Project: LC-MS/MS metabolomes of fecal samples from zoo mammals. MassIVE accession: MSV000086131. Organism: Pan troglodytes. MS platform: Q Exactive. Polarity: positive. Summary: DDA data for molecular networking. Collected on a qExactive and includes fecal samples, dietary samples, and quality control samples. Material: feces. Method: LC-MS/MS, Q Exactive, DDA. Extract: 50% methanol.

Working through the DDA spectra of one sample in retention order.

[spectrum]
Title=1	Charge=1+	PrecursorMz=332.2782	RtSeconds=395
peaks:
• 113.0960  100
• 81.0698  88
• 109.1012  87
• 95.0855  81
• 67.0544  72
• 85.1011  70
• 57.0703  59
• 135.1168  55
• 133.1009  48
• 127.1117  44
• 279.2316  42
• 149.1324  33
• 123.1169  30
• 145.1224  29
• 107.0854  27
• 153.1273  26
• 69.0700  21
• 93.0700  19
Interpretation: Likely formula C18H34O4 ([M+NH4]+, ion C18H38NO4+).
Peak assignments: 57.0703 = C4H9+; 67.0544 = C5H7+; 69.0700 = C5H9+; 81.0698 = C6H9+; 85.1011 = C6H13+; 93.0700 = C7H9+; 95.0855 = C7H11+; 107.0854 = C8H11+; 109.1012 = C8H13+; 113.0960 = C7H13O+; 123.1169 = C9H15+; 127.1117 = C8H15O+; 133.1009 = C10H13+; 135.1168 = C10H15+; 145.1224 = C8H17O2+; 149.1324 = C11H17+; 153.1273 = C10H17O+; 279.2316 = C18H31O2+ loss of 2 H2O + NH3

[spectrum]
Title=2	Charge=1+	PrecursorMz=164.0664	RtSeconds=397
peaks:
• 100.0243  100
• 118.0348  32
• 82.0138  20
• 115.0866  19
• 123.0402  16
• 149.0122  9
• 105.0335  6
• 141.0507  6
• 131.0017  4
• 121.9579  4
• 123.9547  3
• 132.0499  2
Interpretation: No annotation.

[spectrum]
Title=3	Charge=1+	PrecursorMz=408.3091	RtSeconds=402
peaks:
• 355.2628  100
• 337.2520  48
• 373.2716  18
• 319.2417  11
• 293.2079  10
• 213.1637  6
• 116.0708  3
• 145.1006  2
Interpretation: Ion formula C24H42NO4+; adduct and structure open.
Peak assignments: 213.1637 = C16H21+; 319.2417 = C24H31+ loss of H11NO4; 337.2520 = C24H33O+ loss of H9NO3; 355.2628 = C24H35O2+ loss of 2 H2O + NH3

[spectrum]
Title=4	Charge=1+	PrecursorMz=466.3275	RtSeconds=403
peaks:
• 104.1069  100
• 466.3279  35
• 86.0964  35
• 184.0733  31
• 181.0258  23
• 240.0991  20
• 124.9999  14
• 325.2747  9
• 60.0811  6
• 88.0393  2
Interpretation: Lipid LPC O-15:1 (C23H48NO6P, [M+H]+); chains and positions are not fixed.
Peak assignments: 60.0811 = C3H10N+; 86.0964 = C5H12N+; 104.1069 = C5H14NO+; 124.9999 = C2H6O4P+; 181.0258 = C5H10O5P+; 184.0733 = C5H15NO4P+; 240.0991 = C8H19NO5P+; 325.2747 = C20H37O3+; 466.3279 = C23H49NO6P+ (precursor)

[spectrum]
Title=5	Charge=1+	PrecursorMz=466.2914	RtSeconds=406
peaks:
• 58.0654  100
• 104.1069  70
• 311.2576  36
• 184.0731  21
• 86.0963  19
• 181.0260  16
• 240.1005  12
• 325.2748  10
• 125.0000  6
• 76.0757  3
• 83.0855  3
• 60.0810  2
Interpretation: Ion formula C22H45NO7P+; adduct and structure open.
Peak assignments: 58.0654 = C3H8N+; 86.0963 = C5H12N+; 104.1069 = C5H14NO+; 125.0000 = C2H6O4P+; 181.0260 = C5H10O5P+; 184.0731 = C5H15NO4P+; 311.2576 = C19H35O3+

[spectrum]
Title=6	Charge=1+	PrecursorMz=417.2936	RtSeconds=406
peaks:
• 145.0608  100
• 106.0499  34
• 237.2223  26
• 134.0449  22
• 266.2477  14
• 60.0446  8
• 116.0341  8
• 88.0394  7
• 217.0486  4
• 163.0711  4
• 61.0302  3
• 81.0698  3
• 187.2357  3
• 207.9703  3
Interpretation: Likely formula C21H40N2O6 ([M+H]+, ion C21H41N2O6+). Class: Carboxylic acids and derivatives.
Chance of each structure for C21H40N2O6 [M+H]+: CCCCCCCCCCCCCC(O)CC(=O)NCC(=O)NC(CO)C(=O)O (in silico) 0.14; CC(C)CCCCCCCCCCC(O)CC(=O)NCC(=O)NC(CO)C(=O)O (in silico) 0.06; something else 0.80
Peak assignments: 60.0446 = C2H6NO+; 88.0394 = C3H6NO2+; 106.0499 = C3H8NO3+; 116.0341 = C4H6NO3+; 134.0449 = C4H8NO4+; 145.0608 = C5H9N2O3+; 266.2477 = C17H32NO+

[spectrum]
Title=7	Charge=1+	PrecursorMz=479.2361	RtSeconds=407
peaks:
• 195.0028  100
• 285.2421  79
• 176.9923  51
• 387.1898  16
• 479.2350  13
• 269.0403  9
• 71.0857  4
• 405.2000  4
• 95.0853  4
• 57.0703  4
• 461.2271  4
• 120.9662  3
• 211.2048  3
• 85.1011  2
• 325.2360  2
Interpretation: Lipid LPG 14:0 (C20H41O9P, [M+Na]+); chains and positions are not fixed.
Peak assignments: 71.0857 = C5H11+; 95.0853 = C7H11+; 176.9923 = C3H7NaO5P+; 195.0028 = C3H9NaO6P+; 269.0403 = C6H15NaO8P+; 285.2421 = C17H33O3+; 387.1898 = C17H33NaO6P+ loss of C3H8O3; 405.2000 = C17H35NaO7P+ loss of C3H6O2; 479.2350 = C20H41NaO9P+ (precursor)

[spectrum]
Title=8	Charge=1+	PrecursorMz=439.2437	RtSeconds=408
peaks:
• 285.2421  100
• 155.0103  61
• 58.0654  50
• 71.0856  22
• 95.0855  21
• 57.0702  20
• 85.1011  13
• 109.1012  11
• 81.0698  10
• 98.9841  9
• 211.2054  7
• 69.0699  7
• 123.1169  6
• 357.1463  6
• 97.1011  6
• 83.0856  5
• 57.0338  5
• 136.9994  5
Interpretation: Ion formula C20H40O8P+; adduct and structure open. Class: Glycerophospholipids.
Peak assignments: 57.0338 = C3H5O+; 57.0702 = C4H9+; 69.0699 = C5H9+; 71.0856 = C5H11+; 81.0698 = C6H9+; 83.0856 = C6H11+; 85.1011 = C6H13+; 95.0855 = C7H11+; 97.1011 = C7H13+; 98.9841 = H4O4P+; 109.1012 = C8H13+; 123.1169 = C9H15+; 136.9994 = C3H6O4P+; 155.0103 = C3H8O5P+; 211.2054 = C14H27O+; 285.2421 = C17H33O3+

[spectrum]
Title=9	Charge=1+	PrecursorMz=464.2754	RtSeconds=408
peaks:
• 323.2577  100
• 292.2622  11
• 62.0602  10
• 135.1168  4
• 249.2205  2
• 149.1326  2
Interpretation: Fragments are those of a lysophosphatidylethanolamine. Mass fits LPE 17:2, C22H42NO7P, as [M+H]+.
Peak assignments: 62.0602 = C2H8NO+; 323.2577 = C20H35O3+

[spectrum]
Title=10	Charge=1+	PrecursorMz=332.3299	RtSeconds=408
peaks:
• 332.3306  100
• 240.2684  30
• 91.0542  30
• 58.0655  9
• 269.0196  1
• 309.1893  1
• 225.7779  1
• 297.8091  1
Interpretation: Ion formula C23H42N+; adduct and structure open.
Peak assignments: 58.0655 = C3H8N+; 91.0542 = C7H7+; 240.2684 = C16H34N+ loss of C7H8; 332.3306 = C23H42N+ (precursor)

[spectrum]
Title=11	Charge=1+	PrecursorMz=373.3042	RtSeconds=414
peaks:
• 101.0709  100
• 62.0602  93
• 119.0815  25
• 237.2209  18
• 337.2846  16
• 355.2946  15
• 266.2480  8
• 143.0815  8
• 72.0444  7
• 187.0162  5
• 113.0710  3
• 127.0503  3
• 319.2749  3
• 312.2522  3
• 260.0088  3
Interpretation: Likely formula C20H40N2O4 ([M+H]+, ion C20H41N2O4+).
Chance of each structure for C20H40N2O4 [M+H]+: CCCCCCCCCCCCCC(O)CC(=O)NCC(=O)NCCO (in silico) 0.20; something else 0.80
Peak assignments: 62.0602 = C2H8NO+; 72.0444 = C3H6NO+; 101.0709 = C4H9N2O+; 119.0815 = C4H11N2O2+; 143.0815 = C6H11N2O2+; 237.2209 = C16H29O+; 266.2480 = C17H32NO+; 337.2846 = C20H37N2O2+ loss of 2 H2O; 355.2946 = C20H39N2O3+ loss of H2O

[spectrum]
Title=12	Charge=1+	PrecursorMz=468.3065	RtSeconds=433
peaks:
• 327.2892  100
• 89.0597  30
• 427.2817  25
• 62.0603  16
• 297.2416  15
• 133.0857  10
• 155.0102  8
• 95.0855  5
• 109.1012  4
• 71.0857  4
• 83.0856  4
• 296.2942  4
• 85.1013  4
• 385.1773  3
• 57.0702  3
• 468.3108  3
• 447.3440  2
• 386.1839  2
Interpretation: LPE 17:0, C22H46NO7P, [M+H]+; lysophosphatidylethanolamine by its class-specific fragments.
Peak assignments: 62.0603 = C2H8NO+; 71.0857 = C5H11+; 89.0597 = C4H9O2+; 95.0855 = C7H11+; 109.1012 = C8H13+; 133.0857 = C6H13O3+; 155.0102 = C3H8O5P+; 297.2416 = C18H33O3+; 327.2892 = C20H39O3+; 427.2817 = C20H44O7P+ loss of C2H3N; 468.3108 = C22H47NO7P+ (precursor)

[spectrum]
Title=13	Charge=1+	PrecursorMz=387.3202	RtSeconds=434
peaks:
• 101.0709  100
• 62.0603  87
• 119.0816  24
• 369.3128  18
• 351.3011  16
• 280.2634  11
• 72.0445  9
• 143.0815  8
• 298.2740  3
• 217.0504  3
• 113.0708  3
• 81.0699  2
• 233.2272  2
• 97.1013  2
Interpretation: Likely formula C21H42N2O4 ([M+H]+, ion C21H43N2O4+). Class: Carboxylic acids and derivatives.
Peak assignments: 62.0603 = C2H8NO+; 72.0445 = C3H6NO+; 101.0709 = C4H9N2O+; 119.0816 = C4H11N2O2+; 143.0815 = C6H11N2O2+; 280.2634 = C18H34NO+; 351.3011 = C21H39N2O2+ loss of 2 H2O

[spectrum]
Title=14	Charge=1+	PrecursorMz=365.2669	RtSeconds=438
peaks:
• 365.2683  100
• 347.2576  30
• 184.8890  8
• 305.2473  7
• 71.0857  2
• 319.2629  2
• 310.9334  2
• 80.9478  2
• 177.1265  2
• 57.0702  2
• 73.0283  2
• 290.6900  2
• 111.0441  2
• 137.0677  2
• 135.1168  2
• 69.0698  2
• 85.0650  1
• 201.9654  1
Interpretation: Tentative composition C22H37O4+.
Peak assignments: 57.0702 = C4H9+; 69.0698 = C5H9+; 71.0857 = C5H11+; 73.0283 = C3H5O2+; 85.0650 = C5H9O+; 111.0441 = C6H7O2+; 135.1168 = C10H15+; 177.1265 = C12H17O+; 305.2473 = C20H33O2+ loss of C2H4O2; 319.2629 = C21H35O2+ loss of CH2O2; 347.2576 = C22H35O3+ loss of H2O; 365.2683 = C22H37O4+ (precursor)

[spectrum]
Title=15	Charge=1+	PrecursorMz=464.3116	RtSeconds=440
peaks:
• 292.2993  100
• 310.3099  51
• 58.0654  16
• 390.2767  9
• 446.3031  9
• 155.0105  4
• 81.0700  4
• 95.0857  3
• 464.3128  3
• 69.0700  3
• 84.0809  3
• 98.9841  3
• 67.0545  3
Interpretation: Likely formula C23H46NO6P ([M+H]+, ion C23H47NO6P+). Class: Glycerophospholipids.
Chance of each structure for C23H46NO6P [M+H]+: CCCCCC=CCC=CCCCCCCCCNCCOP(=O)(O)OCC(O)CO (in silico) 0.13; something else 0.87
Peak assignments: 58.0654 = C3H8N+; 155.0105 = C3H8O5P+; 292.2993 = C20H38N+; 310.3099 = C20H40NO+; 390.2767 = C20H41NO4P+ loss of C3H6O2; 446.3031 = C23H45NO5P+ loss of H2O; 464.3128 = C23H47NO6P+ (precursor)

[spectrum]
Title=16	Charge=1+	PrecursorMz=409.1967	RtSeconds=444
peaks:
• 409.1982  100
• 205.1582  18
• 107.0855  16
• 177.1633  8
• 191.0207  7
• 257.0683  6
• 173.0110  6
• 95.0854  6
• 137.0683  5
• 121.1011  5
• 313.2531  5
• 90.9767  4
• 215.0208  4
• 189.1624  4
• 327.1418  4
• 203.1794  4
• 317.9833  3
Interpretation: Ion formula C23H30NaO5+; adduct and structure open. Another ion of the same compound would help confirm this.
Peak assignments: 95.0854 = C7H11+; 107.0855 = C8H11+; 121.1011 = C9H13+; 177.1633 = C13H21+; 203.1794 = C15H23+; 205.1582 = C14H21O+; 409.1982 = C23H30NaO5+ (precursor)

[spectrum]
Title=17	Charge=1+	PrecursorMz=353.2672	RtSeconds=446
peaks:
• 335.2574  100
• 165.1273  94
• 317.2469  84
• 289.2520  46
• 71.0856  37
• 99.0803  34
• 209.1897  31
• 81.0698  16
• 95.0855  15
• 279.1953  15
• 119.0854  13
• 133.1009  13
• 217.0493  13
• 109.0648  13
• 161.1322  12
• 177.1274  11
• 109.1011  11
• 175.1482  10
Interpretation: Likely formula C21H36O4 ([M+H]+, ion C21H37O4+).
Peak assignments: 71.0856 = C5H11+; 81.0698 = C6H9+; 95.0855 = C7H11+; 99.0803 = C6H11O+; 109.0648 = C7H9O+; 109.1011 = C8H13+; 119.0854 = C9H11+; 133.1009 = C10H13+; 161.1322 = C12H17+; 165.1273 = C11H17O+; 175.1482 = C13H19+; 177.1274 = C12H17O+; 209.1897 = C14H25O+; 279.1953 = C17H27O3+ loss of C4H10O; 289.2520 = C20H33O+ loss of CH2O2 + H2O; 317.2469 = C21H33O2+ loss of 2 H2O; 335.2574 = C21H35O3+ loss of H2O

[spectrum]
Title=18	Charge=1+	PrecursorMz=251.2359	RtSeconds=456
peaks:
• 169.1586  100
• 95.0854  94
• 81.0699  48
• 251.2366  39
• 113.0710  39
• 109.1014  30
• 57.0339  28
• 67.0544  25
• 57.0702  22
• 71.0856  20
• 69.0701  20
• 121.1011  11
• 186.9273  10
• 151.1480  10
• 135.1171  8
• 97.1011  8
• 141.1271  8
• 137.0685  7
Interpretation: Ion formula C17H31O+; adduct and structure open.
Peak assignments: 57.0339 = C3H5O+; 57.0702 = C4H9+; 67.0544 = C5H7+; 69.0701 = C5H9+; 71.0856 = C5H11+; 81.0699 = C6H9+; 95.0854 = C7H11+; 97.1011 = C7H13+; 109.1014 = C8H13+; 121.1011 = C9H13+; 135.1171 = C10H15+; 141.1271 = C9H17O+; 151.1480 = C11H19+; 169.1586 = C11H21O+ loss of C6H10; 251.2366 = C17H31O+ (precursor)

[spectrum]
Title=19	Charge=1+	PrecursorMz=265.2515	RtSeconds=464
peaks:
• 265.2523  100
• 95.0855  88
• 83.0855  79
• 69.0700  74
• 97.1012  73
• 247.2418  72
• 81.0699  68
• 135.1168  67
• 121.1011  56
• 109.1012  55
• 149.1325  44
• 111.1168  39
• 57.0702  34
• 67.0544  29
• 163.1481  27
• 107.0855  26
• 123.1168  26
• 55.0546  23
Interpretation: Ion formula C18H33O+; adduct and structure open.
Peak assignments: 55.0546 = C4H7+; 57.0702 = C4H9+; 67.0544 = C5H7+; 69.0700 = C5H9+; 81.0699 = C6H9+; 83.0855 = C6H11+; 95.0855 = C7H11+; 97.1012 = C7H13+; 107.0855 = C8H11+; 109.1012 = C8H13+; 111.1168 = C8H15+; 121.1011 = C9H13+; 123.1168 = C9H15+; 135.1168 = C10H15+; 149.1325 = C11H17+; 163.1481 = C12H19+; 247.2418 = C18H31+ loss of H2O; 265.2523 = C18H33O+ (precursor)

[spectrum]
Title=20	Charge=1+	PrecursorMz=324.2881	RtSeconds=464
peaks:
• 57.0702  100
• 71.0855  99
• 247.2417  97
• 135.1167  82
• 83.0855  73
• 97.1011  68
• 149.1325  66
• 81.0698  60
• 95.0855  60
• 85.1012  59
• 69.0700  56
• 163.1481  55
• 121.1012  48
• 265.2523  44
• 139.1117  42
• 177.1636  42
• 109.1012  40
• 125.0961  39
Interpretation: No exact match. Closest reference: FA 18:1 amide ([M+H]+ 282.2791), shifted by +42.0106 (+C2H2O). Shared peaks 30, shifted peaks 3. Formula C20H37NO2, [M+H]+. Reads as an acetyl group added. The formula is firmer than the structure.
Peak assignments: 57.0702 = C4H9+; 69.0700 = C5H9+; 71.0855 = C5H11+; 81.0698 = C6H9+; 83.0855 = C6H11+; 85.1012 = C6H13+; 95.0855 = C7H11+; 97.1011 = C7H13+; 109.1012 = C8H13+; 121.1012 = C9H13+; 125.0961 = C8H13O+; 135.1167 = C10H15+; 139.1117 = C9H15O+; 149.1325 = C11H17+; 163.1481 = C12H19+; 177.1636 = C13H21+; 247.2417 = C18H31+ loss of C2H7NO2; 265.2523 = C18H33O+ loss of C2H5NO

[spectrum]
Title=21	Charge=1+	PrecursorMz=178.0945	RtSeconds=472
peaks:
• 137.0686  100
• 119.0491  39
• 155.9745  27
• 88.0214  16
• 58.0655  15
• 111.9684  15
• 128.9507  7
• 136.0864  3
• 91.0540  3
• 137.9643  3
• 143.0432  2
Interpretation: No annotation.

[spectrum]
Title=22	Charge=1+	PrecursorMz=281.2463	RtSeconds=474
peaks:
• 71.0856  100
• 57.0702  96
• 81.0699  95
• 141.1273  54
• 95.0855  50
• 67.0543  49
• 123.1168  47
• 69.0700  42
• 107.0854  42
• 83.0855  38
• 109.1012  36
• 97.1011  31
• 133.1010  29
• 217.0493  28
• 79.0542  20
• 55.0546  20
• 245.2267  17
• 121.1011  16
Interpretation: Ion formula C18H33O2+; adduct and structure open.
Peak assignments: 55.0546 = C4H7+; 57.0702 = C4H9+; 67.0543 = C5H7+; 69.0700 = C5H9+; 71.0856 = C5H11+; 79.0542 = C6H7+; 81.0699 = C6H9+; 83.0855 = C6H11+; 95.0855 = C7H11+; 97.1011 = C7H13+; 107.0854 = C8H11+; 109.1012 = C8H13+; 121.1011 = C9H13+; 123.1168 = C9H15+; 133.1010 = C10H13+; 141.1273 = C9H17O+; 245.2267 = C18H29+ loss of 2 H2O

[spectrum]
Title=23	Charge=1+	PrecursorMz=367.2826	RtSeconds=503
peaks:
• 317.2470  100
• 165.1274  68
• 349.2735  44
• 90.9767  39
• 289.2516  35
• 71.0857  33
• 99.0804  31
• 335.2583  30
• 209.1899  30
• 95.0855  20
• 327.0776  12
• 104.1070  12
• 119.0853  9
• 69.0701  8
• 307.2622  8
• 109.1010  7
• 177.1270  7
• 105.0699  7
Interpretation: Ion formula C22H39O4+; adduct and structure open.
Peak assignments: 69.0701 = C5H9+; 71.0857 = C5H11+; 95.0855 = C7H11+; 99.0804 = C6H11O+; 105.0699 = C8H9+; 109.1010 = C8H13+; 119.0853 = C9H11+; 165.1274 = C11H17O+; 177.1270 = C12H17O+; 209.1899 = C14H25O+; 289.2516 = C20H33O+ loss of C2H6O3; 307.2622 = C20H35O2+ loss of C2H4O2; 317.2470 = C21H33O2+ loss of CH6O2; 335.2583 = C21H35O3+ loss of CH4O; 349.2735 = C22H37O3+ loss of H2O

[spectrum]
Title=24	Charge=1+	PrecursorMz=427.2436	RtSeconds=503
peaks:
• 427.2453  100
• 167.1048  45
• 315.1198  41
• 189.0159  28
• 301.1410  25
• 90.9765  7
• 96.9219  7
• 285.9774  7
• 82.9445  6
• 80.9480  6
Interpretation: Likely formula C24H36O5 ([M+Na]+, ion C24H36NaO5+).
Chance of each structure for C24H36O5 [M+Na]+: CCCCC(CC)COC(=O)c1ccccc1C(=O)OCC(CC)CCC(C)=O (in silico) 0.14; 2-O-octanoyl 1-O-octyl benzene-1,2-dicarboxylate, CCCCCCCCOC(=O)c1ccccc1C(=O)OC(=O)CCCCCCC 0.12; something else 0.74
Peak assignments: 167.1048 = C8H16NaO2+; 189.0159 = C8H6NaO4+; 301.1410 = C16H22NaO4+; 315.1198 = C16H20NaO5+; 427.2453 = C24H36NaO5+ (precursor)

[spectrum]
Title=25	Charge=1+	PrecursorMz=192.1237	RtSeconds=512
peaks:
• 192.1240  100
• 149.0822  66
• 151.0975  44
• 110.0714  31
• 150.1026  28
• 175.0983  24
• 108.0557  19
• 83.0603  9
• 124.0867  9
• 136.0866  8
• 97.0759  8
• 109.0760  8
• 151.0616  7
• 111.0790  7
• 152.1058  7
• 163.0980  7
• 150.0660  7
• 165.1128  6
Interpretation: Ion formula C9H14N5+; adduct and structure open.
Peak assignments: 83.0603 = C4H7N2+; 97.0759 = C5H9N2+ loss of C4H5N3; 108.0557 = C5H6N3+ loss of C4H8N2; 109.0760 = C6H9N2+ loss of C3H5N3; 110.0714 = C5H8N3+ loss of C4H6N2; 124.0867 = C6H10N3+ loss of C3H4N2; 136.0866 = C7H10N3+ loss of C2H4N2; 149.0822 = C7H9N4+ loss of C2H5N; 150.1026 = C8H12N3+ loss of CH2N2; 151.0975 = C7H11N4+ loss of C2H3N; 152.1058 = C7H12N4+•; 163.0980 = C8H11N4+ loss of CH3N; 165.1128 = C8H13N4+ loss of HCN; 175.0983 = C9H11N4+ loss of NH3; 192.1240 = C9H14N5+ (precursor)

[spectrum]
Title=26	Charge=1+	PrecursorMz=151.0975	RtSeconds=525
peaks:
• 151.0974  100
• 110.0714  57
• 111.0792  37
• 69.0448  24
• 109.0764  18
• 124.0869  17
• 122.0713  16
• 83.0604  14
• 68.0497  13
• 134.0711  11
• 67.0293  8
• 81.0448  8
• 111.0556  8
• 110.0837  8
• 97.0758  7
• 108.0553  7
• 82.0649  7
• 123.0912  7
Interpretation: Ion formula C7H11N4+; adduct and structure open.
Peak assignments: 67.0293 = C3H3N2+ loss of C4H8N2; 68.0497 = C4H6N+ loss of C3H5N3; 69.0448 = C3H5N2+ loss of C4H6N2; 81.0448 = C4H5N2+ loss of C3H6N2; 82.0649 = C5H8N+ loss of C2H3N3; 83.0604 = C4H7N2+ loss of C3H4N2; 97.0758 = C5H9N2+ loss of C2H2N2; 108.0553 = C5H6N3+ loss of C2H5N; 109.0764 = C6H9N2+ loss of CH2N2; 110.0714 = C5H8N3+ loss of C2H3N; 122.0713 = C6H8N3+ loss of CH3N; 124.0869 = C6H10N3+ loss of HCN; 134.0711 = C7H8N3+ loss of NH3; 151.0974 = C7H11N4+ (precursor)

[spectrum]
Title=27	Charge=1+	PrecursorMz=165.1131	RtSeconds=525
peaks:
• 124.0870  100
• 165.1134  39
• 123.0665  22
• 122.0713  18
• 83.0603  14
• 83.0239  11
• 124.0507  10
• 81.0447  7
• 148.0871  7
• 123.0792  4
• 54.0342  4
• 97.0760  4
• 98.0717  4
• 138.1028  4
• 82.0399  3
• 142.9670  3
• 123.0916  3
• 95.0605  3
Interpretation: Ion formula C8H13N4+; adduct and structure open.
Peak assignments: 54.0342 = C3H4N+; 81.0447 = C4H5N2+ loss of C4H8N2; 83.0603 = C4H7N2+ loss of C4H6N2; 122.0713 = C6H8N3+ loss of C2H5N; 123.0665 = C5H7N4+ loss of C3H6; 124.0870 = C6H10N3+ loss of C2H3N; 148.0871 = C8H10N3+ loss of NH3; 165.1134 = C8H13N4+ (precursor)

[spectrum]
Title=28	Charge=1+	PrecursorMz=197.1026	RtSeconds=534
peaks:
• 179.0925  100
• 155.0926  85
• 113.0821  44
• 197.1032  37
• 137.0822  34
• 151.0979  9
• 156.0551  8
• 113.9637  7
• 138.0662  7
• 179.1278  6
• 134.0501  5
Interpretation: Likely formula C8H12N4O2 ([M+H]+, ion C8H13N4O2+).
Peak assignments: 113.0821 = C4H9N4+ loss of C4H4O2; 137.0822 = C6H9N4+ loss of C2H4O2; 138.0662 = C6H8N3O+ loss of C2H5NO; 151.0979 = C7H11N4+ loss of CH2O2; 155.0926 = C6H11N4O+ loss of C2H2O; 179.0925 = C8H11N4O+ loss of H2O; 197.1032 = C8H13N4O2+ (precursor)

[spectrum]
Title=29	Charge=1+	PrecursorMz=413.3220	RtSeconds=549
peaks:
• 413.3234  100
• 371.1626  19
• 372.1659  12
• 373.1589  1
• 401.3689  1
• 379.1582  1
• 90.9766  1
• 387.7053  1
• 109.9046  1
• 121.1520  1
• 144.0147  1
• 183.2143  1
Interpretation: Unassigned.
